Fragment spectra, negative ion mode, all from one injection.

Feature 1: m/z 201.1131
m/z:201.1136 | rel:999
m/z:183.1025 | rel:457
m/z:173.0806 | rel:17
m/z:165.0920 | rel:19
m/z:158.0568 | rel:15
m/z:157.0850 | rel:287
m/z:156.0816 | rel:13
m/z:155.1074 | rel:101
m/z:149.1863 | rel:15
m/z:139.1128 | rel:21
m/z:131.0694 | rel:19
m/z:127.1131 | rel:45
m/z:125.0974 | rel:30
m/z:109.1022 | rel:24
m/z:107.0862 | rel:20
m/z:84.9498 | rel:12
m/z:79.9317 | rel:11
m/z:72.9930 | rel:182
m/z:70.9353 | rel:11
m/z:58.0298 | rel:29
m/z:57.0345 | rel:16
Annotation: Ion formula C10H17O4-; adduct and structure open. Collision energy 27.5.
Annotated peaks: 72.9930 = C2HO3- | 107.0862 = C8H11- loss of C2H6O4 | 109.1022 = C8H13- loss of C2H4O4 | 125.0974 = C8H13O- loss of C2H4O3 | 127.1131 = C8H15O- loss of C2H2O3 | 139.1128 = C9H15O- loss of CH2O3 | 155.1074 = C9H15O2- loss of CH2O2 | 165.0920 = C10H13O2- loss of 2 H2O | 183.1025 = C10H15O3- loss of H2O | 201.1136 = precursor

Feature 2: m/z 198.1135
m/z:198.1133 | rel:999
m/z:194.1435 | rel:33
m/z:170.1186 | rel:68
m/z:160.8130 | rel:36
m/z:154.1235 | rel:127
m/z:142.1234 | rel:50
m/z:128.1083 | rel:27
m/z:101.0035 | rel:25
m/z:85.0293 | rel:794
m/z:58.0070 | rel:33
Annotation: Ion formula C10H16NO3-; adduct and structure open. Collision energy 27.5.
Annotated peaks: 85.0293 = C4H5O2- | 142.1234 = C8H16NO- loss of C2O2 | 154.1235 = C9H16NO- loss of CO2 | 170.1186 = C9H16NO2- loss of CO | 198.1133 = precursor

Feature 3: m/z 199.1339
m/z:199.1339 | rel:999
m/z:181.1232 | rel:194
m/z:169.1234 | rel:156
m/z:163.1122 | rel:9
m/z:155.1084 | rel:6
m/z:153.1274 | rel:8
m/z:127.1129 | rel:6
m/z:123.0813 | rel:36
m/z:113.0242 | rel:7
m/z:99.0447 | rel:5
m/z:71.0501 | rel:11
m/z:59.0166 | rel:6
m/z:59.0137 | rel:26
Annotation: Ion formula C11H19O3-; adduct and structure open. Collision energy 27.5.
Annotated peaks: 59.0137 = C2H3O2- | 71.0501 = C4H7O- | 123.0813 = C8H11O- loss of C3H8O2 | 163.1122 = C11H15O- loss of 2 H2O | 169.1234 = C10H17O2- loss of CH2O | 181.1232 = C11H17O2- loss of H2O | 199.1339 = precursor

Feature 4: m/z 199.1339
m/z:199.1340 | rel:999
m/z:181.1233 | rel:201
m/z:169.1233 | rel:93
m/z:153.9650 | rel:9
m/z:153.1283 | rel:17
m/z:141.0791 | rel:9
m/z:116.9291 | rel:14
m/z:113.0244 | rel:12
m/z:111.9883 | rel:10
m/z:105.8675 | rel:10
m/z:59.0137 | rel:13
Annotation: Ion formula C11H19O3-; adduct and structure open. Collision energy 27.5.
Annotated peaks: 59.0137 = C2H3O2- | 113.0244 = C5H5O3- loss of C6H14 | 153.1283 = C10H17O- loss of CH2O2 | 169.1233 = C10H17O2- loss of CH2O | 181.1233 = C11H17O2- loss of H2O | 199.1340 = precursor

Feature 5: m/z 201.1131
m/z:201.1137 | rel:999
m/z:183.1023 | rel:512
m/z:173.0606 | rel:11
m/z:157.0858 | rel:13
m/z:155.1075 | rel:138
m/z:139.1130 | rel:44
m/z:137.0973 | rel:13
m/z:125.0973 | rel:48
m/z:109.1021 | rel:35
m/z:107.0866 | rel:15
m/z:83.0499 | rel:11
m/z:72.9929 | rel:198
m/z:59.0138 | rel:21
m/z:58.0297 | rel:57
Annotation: Ion formula C10H17O4-; adduct and structure open. Collision energy 27.5.
Annotated peaks: 59.0138 = C2H3O2- | 72.9929 = C2HO3- | 109.1021 = C8H13- loss of C2H4O4 | 125.0973 = C8H13O- loss of C2H4O3 | 139.1130 = C9H15O- loss of CH2O3 | 155.1075 = C9H15O2- loss of CH2O2 | 183.1023 = C10H15O3- loss of H2O | 201.1137 = precursor

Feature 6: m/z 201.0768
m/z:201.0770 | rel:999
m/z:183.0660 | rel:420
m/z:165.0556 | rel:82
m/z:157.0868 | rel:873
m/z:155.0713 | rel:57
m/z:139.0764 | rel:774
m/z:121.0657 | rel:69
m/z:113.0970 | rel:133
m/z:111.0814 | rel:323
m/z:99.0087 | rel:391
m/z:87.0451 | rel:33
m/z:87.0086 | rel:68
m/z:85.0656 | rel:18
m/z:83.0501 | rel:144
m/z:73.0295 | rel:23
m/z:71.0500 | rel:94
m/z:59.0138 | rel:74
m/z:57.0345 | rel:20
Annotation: Ion formula C9H13O5-; adduct and structure open. Collision energy 27.5.
Annotated peaks: 59.0138 = C2H3O2- | 71.0500 = C4H7O- | 83.0501 = C5H7O- | 87.0086 = C3H3O3- | 99.0087 = C4H3O3- | 111.0814 = C7H11O- loss of C2H2O4 | 113.0970 = C7H13O- loss of C2O4 | 121.0657 = C8H9O- loss of CH4O4 | 139.0764 = C8H11O2- loss of CH2O3 | 155.0713 = C8H11O3- loss of CH2O2 | 157.0868 = C8H13O3- loss of CO2 | 165.0556 = C9H9O3- loss of 2 H2O | 183.0660 = C9H11O4- loss of H2O | 201.0770 = precursor

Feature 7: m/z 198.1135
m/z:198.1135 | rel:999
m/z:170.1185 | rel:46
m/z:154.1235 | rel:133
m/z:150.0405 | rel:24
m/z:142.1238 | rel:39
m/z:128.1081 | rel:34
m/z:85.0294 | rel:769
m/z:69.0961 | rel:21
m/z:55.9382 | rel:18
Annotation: Ion formula C10H16NO3-; adduct and structure open. Collision energy 27.5.
Annotated peaks: 85.0294 = C4H5O2- | 128.1081 = C7H14NO- loss of C3H2O2 | 142.1238 = C8H16NO- loss of C2O2 | 154.1235 = C9H16NO- loss of CO2 | 170.1185 = C9H16NO2- loss of CO | 198.1135 = precursor

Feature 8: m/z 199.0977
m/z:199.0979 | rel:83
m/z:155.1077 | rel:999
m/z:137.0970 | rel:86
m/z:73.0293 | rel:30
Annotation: Likely formula C10H16O4 ([M-H]-, ion C10H15O4-). Collision energy 27.5.
Annotated peaks: 137.0970 = C9H13O- loss of CH2O3 | 155.1077 = C9H15O2- loss of CO2 | 199.0979 = precursor
Possible structures for C10H16O4 [M-H]- (probability): 2,7-dimethyloct-4-enedioic acid, CC(CC=CCC(C)C(=O)O)C(=O)O (11%) | 2,6R-Dimethyl-2E-octen-1,8-dioic acid, CC(=CCCC(C)CC(=O)O)C(=O)O (7%) | something else (82%)

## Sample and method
Study organism: Selaginella moellendorffii
Mass spectrometer: Q Exactive
Data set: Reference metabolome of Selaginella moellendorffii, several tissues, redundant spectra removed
